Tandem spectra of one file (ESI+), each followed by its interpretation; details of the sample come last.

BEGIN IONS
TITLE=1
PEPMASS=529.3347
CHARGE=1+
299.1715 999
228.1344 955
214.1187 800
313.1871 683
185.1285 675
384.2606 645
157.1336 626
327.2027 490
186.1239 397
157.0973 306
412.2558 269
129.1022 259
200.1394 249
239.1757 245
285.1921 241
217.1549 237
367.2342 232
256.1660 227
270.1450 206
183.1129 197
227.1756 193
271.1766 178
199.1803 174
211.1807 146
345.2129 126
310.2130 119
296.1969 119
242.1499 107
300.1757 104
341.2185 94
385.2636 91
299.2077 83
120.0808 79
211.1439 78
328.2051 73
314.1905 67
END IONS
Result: Ion C24H45N6O7+, likely [M+H]+ of C24H44N6O7; structure open. Estimated probability 0.91. tR 2.6 min.
Fragment ions: 412.2558 C19H34N5O5+ loss of C5H11NO2; 384.2606 C18H34N5O4+ loss of C6H11NO3; 367.2342 C18H31N4O4+ loss of C6H14N2O3; 345.2129 C15H29N4O5+ loss of C9H16N2O2; 341.2185 C16H29N4O4+ loss of C8H16N2O3; 327.2027 C15H27N4O4+; 313.1871 C14H25N4O4+; 310.2130 C16H28N3O3+; 299.2077 C14H27N4O3+; 299.1715 C13H23N4O4+; 296.1969 C15H26N3O3+; 285.1921 C13H25N4O3+; 271.1766 C12H23N4O3+; 270.1450 C12H20N3O4+; 256.1660 C12H22N3O3+; 242.1499 C11H20N3O3+; 239.1757 C13H23N2O2+; 228.1344 C10H18N3O3+; 227.1756 C12H23N2O2+; 217.1549 C10H21N2O3+; 214.1187 C9H16N3O3+; 211.1807 C12H23N2O+; 211.1439 C11H19N2O2+; 200.1394 C9H18N3O2+; 199.1803 C11H23N2O+; 186.1239 C8H16N3O2+; 185.1285 C9H17N2O2+; 183.1129 C9H15N2O2+; 157.1336 C8H17N2O+; 157.0973 C7H13N2O2+; 129.1022 C6H13N2O+; 120.0808 C8H10N+

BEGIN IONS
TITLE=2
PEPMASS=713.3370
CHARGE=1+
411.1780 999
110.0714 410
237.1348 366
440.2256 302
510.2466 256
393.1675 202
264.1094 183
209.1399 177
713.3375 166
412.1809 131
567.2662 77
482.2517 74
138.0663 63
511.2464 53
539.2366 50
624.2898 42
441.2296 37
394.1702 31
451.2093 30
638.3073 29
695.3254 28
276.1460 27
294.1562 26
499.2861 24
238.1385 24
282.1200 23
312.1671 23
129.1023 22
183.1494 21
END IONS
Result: Formula C38H42F2N8O4 ([M+H]+), rings plus double bonds: 21. No structure assigned. tR 2.2 min.
Fragment ions: 713.3375 C38H43F2N8O4+ precursor; 237.1348 C11H17N4O2+; 209.1399 C10H17N4O+; 138.0663 C6H8N3O+; 110.0714 C5H8N3+

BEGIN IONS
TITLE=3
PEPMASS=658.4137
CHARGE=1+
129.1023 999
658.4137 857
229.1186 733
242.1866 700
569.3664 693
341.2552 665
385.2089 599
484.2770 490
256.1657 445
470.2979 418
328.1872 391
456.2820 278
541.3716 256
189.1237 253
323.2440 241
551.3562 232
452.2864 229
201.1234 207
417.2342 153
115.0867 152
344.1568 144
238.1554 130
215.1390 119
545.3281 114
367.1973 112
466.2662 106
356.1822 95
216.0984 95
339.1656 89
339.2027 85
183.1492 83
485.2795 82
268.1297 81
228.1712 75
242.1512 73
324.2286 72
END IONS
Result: Ion C30H56N7O9+, likely [M+H]+ of C30H55N7O9; structure open. Estimated probability 0.98. tR 2.2 min.
Fragment ions: 658.4137 C30H56N7O9+ precursor; 569.3664 C27H49N6O7+ loss of C3H7NO2; 551.3562 C27H47N6O6+ loss of C3H9NO3; 545.3281 C24H45N6O8+ loss of C6H11NO; 541.3716 C26H49N6O6+ loss of C4H7NO3; 484.2770 C22H38N5O7+ loss of C8H18N2O2; 470.2979 C22H40N5O6+ loss of C8H16N2O3; 466.2662 C22H36N5O6+ loss of C8H20N2O3; 456.2820 C21H38N5O6+; 417.2342 C18H33N4O7+; 385.2089 C17H29N4O6+; 344.1568 C13H22N5O6+; 341.2552 C17H33N4O3+; 324.2286 C17H30N3O3+; 256.1657 C12H22N3O3+; 242.1866 C12H24N3O2+; 238.1554 C12H20N3O2+; 229.1186 C10H17N2O4+; 228.1712 C11H22N3O2+; 216.0984 C8H14N3O4+; 215.1390 C10H19N2O3+; 201.1234 C9H17N2O3+; 189.1237 C8H17N2O3+; 183.1492 C10H19N2O+; 129.1023 C6H13N2O+; 115.0867 C5H11N2O+

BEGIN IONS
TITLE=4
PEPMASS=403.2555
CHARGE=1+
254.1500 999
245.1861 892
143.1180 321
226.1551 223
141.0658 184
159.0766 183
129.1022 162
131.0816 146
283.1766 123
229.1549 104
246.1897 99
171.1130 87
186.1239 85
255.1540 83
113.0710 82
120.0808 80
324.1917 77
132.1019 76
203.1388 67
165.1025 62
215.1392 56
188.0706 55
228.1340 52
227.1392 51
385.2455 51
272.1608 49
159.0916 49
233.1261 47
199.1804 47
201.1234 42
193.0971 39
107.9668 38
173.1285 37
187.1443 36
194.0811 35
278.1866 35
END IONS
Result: Ion C18H35N4O6+, likely [M+H]+ of C18H34N4O6; structure open. Likely class: Polypeptides. Estimated probability 0.97. tR 2.4 min.
Fragment ions: 385.2455 C18H33N4O5+ loss of H2O; 324.1917 C16H26N3O4+ loss of C2H9NO2; 283.1766 C13H23N4O3+ loss of C5H12O3; 272.1608 C12H22N3O4+ loss of C6H13NO2; 254.1500 C12H20N3O3+ loss of C6H15NO3; 245.1861 C12H25N2O3+ loss of C6H10N2O3; 229.1549 C11H21N2O3+ loss of C7H14N2O3; 228.1340 C10H18N3O3+ loss of C8H17NO3; 227.1392 C11H19N2O3+ loss of C7H16N2O3; 226.1551 C11H20N3O2+ loss of C7H15NO4; 215.1392 C10H19N2O3+ loss of C8H16N2O3; 203.1388 C9H19N2O3+; 201.1234 C9H17N2O3+; 199.1804 C11H23N2O+; 188.0706 C11H10NO2+; 186.1239 C8H16N3O2+; 171.1130 C8H15N2O2+; 165.1025 C9H13N2O+; 159.0916 C10H11N2+; 159.0766 C6H11N2O3+; 143.1180 C7H15N2O+; 141.0658 C6H9N2O2+; 132.1019 C6H14NO2+; 131.0816 C5H11N2O2+; 129.1022 C6H13N2O+; 120.0808 C8H10N+; 113.0710 C5H9N2O+

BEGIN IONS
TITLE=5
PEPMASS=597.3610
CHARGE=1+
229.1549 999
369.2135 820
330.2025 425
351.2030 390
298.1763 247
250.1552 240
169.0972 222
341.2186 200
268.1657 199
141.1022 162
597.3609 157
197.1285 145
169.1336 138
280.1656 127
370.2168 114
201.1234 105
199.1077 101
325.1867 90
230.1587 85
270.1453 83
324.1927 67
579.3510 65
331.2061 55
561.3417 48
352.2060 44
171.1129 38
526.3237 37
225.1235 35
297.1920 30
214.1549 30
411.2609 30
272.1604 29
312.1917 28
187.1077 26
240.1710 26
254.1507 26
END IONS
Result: Ion C28H49N6O8+, likely [M+H]+ of C28H48N6O8; structure open. Estimated probability 0.99. tR 2.6 min.
Fragment ions: 597.3609 C28H49N6O8+ precursor; 579.3510 C28H47N6O7+ loss of H2O; 561.3417 C28H45N6O6+ loss of 2 H2O; 369.2135 C17H29N4O5+; 330.2025 C15H28N3O5+; 324.1927 C16H26N3O4+; 298.1763 C14H24N3O4+; 280.1656 C14H22N3O3+; 270.1453 C12H20N3O4+; 268.1657 C13H22N3O3+; 250.1552 C13H20N3O2+; 229.1549 C11H21N2O3+; 201.1234 C9H17N2O3+; 199.1077 C9H15N2O3+; 197.1285 C10H17N2O2+; 169.1336 C9H17N2O+; 169.0972 C8H13N2O2+; 141.1022 C7H13N2O+

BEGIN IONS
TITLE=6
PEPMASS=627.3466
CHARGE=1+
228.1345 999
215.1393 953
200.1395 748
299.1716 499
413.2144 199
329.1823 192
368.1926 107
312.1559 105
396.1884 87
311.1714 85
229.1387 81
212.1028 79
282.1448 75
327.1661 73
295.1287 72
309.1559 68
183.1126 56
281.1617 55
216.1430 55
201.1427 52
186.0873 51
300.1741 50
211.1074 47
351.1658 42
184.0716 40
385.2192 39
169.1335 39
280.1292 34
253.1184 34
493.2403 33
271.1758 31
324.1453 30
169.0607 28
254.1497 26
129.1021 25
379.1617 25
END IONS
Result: Unassigned. tR 2.3 min.

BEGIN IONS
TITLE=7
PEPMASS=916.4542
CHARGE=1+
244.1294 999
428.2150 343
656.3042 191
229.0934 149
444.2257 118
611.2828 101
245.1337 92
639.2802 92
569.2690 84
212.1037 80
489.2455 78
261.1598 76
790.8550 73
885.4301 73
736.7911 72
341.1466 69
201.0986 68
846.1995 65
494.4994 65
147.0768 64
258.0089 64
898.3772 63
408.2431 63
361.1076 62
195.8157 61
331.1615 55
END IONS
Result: Unknown. tR 2.3 min.

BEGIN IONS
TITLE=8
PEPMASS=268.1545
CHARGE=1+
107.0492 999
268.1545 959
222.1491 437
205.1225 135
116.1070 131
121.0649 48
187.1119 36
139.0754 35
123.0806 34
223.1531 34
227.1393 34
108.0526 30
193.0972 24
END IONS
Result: Ion C14H22NO4+, likely [M+H]+ of C14H21NO4; structure open. Estimated probability 0.81. tR 2.4 min.
Fragment ions: 268.1545 C14H22NO4+ precursor; 222.1491 C13H20NO2+ loss of CH2O2; 205.1225 C13H17O2+ loss of CH5NO2; 121.0649 C8H9O+ loss of C6H13NO3; 116.1070 C6H14NO+ loss of C8H8O3; 107.0492 C7H7O+ loss of C7H15NO3

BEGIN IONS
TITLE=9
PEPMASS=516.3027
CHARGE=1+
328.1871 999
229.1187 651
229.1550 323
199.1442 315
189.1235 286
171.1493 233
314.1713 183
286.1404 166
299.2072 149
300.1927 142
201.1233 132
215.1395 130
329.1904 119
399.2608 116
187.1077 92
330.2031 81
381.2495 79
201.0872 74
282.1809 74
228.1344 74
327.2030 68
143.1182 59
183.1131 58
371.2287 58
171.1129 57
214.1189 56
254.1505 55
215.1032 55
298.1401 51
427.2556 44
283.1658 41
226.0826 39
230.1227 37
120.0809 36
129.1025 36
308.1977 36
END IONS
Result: Ion C23H42N5O8+, likely [M+H]+ of C23H41N5O8; structure open. Estimated probability 0.98. tR 2.4 min.
Fragment ions: 427.2556 C20H35N4O6+ loss of C3H7NO2; 399.2608 C19H35N4O5+ loss of C4H7NO3; 371.2287 C17H31N4O5+ loss of C6H11NO3; 330.2031 C15H28N3O5+ loss of C8H14N2O3; 328.1871 C15H26N3O5+ loss of C8H16N2O3; 327.2030 C15H27N4O4+ loss of C8H15NO4; 314.1713 C14H24N3O5+; 300.1927 C14H26N3O4+; 299.2072 C14H27N4O3+; 298.1401 C13H20N3O5+; 286.1404 C12H20N3O5+; 283.1658 C14H23N2O4+; 282.1809 C14H24N3O3+; 254.1505 C12H20N3O3+; 229.1550 C11H21N2O3+; 229.1187 C10H17N2O4+; 228.1344 C10H18N3O3+; 215.1395 C10H19N2O3+; 215.1032 C9H15N2O4+; 214.1189 C9H16N3O3+; 201.1233 C9H17N2O3+; 201.0872 C8H13N2O4+; 199.1442 C10H19N2O2+; 189.1235 C8H17N2O3+; 187.1077 C8H15N2O3+; 183.1131 C9H15N2O2+; 171.1493 C9H19N2O+; 171.1129 C8H15N2O2+; 143.1182 C7H15N2O+

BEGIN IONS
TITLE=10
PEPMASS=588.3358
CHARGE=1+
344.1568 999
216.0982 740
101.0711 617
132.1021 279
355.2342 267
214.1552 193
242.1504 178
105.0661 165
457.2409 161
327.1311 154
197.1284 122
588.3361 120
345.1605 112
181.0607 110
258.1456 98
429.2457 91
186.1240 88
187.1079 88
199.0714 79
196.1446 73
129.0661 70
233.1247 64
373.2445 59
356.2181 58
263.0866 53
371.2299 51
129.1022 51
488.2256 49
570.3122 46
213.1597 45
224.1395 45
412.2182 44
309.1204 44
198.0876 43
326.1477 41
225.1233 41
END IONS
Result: Ion C25H46N7O9+, likely [M+H]+ of C25H45N7O9; structure open. Likely class: Carboxylic acids and derivatives. Estimated probability 0.96. tR 2.4 min.
Fragment ions: 588.3361 C25H46N7O9+ precursor; 457.2409 C19H33N6O7+ loss of C6H13NO2; 429.2457 C18H33N6O6+ loss of C7H13NO3; 412.2182 C18H30N5O6+ loss of C7H16N2O3; 373.2445 C17H33N4O5+; 371.2299 C17H31N4O5+; 356.2181 C17H30N3O5+; 344.1568 C13H22N5O6+; 327.1311 C13H19N4O6+; 309.1204 C13H17N4O5+; 242.1504 C11H20N3O3+; 233.1247 C8H17N4O4+; 225.1233 C11H17N2O3+; 224.1395 C11H18N3O2+; 216.0982 C8H14N3O4+; 214.1552 C10H20N3O2+; 213.1597 C11H21N2O2+; 199.0714 C8H11N2O4+; 198.0876 C8H12N3O3+; 197.1284 C10H17N2O2+; 196.1446 C10H18N3O+; 187.1079 C8H15N2O3+; 186.1240 C8H16N3O2+; 181.0607 C8H9N2O3+; 132.1021 C6H14NO2+; 129.1022 C6H13N2O+; 129.0661 C5H9N2O2+; 105.0661 C3H9N2O2+; 101.0711 C4H9N2O+

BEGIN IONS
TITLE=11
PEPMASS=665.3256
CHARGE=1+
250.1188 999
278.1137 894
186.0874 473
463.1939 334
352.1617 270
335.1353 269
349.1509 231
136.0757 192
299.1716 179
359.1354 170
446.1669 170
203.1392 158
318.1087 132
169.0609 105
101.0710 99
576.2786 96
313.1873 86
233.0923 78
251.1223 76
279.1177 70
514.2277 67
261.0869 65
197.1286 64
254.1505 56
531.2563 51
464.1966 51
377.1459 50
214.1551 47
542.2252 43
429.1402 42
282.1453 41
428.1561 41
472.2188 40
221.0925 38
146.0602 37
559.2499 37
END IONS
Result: Ion C29H45N8O10+, likely [M+H]+ of C29H44N8O10; structure open. Estimated probability 1.00. tR 2.1 min.
Fragment ions: 576.2786 C26H38N7O8+ loss of C3H7NO2; 542.2252 C26H32N5O8+ loss of C3H13N3O2; 531.2563 C25H35N6O7+ loss of C4H10N2O3; 463.1939 C20H27N6O7+; 446.1669 C20H24N5O7+; 429.1402 C20H21N4O7+; 318.1087 C15H16N3O5+; 313.1873 C14H25N4O4+; 299.1716 C13H23N4O4+; 278.1137 C13H16N3O4+; 261.0869 C13H13N2O4+; 254.1505 C12H20N3O3+; 250.1188 C12H16N3O3+; 233.0923 C12H13N2O3+; 214.1551 C10H20N3O2+; 203.1392 C9H19N2O3+; 197.1286 C10H17N2O2+; 186.0874 C7H12N3O3+; 169.0609 C7H9N2O3+; 136.0757 C8H10NO+; 101.0710 C4H9N2O+

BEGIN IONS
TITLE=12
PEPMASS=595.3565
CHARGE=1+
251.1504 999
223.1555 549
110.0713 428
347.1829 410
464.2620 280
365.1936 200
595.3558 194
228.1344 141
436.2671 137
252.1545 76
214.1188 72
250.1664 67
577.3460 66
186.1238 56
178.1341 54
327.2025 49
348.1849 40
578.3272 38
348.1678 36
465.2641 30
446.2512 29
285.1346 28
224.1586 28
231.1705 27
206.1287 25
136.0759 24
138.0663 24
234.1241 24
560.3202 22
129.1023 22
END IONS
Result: Ion C27H47N8O7+, likely [M+H]+ of C27H46N8O7; structure open. Estimated probability 0.99. tR 2.5 min.
Fragment ions: 595.3558 C27H47N8O7+ precursor; 577.3460 C27H45N8O6+ loss of H2O; 464.2620 C21H34N7O5+ loss of C6H13NO2; 436.2671 C20H34N7O4+ loss of C7H13NO3; 365.1936 C16H25N6O4+; 327.2025 C15H27N4O4+; 251.1504 C12H19N4O2+; 250.1664 C12H20N5O+; 228.1344 C10H18N3O3+; 223.1555 C11H19N4O+; 214.1188 C9H16N3O3+; 186.1238 C8H16N3O2+; 178.1341 C10H16N3+; 110.0713 C5H8N3+

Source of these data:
Organism: Mitsuaria sp. BK045
Acquired on: Q Exactive
Run details: medium: R2A; material: culture supernatant; extract: methanol-water (1:1); method: C18 reverse phase, positive mode, Q Exactive; strain: Mitsuaria sp. BK045
Data set: Populus trees 153 microbial isolates
Accession: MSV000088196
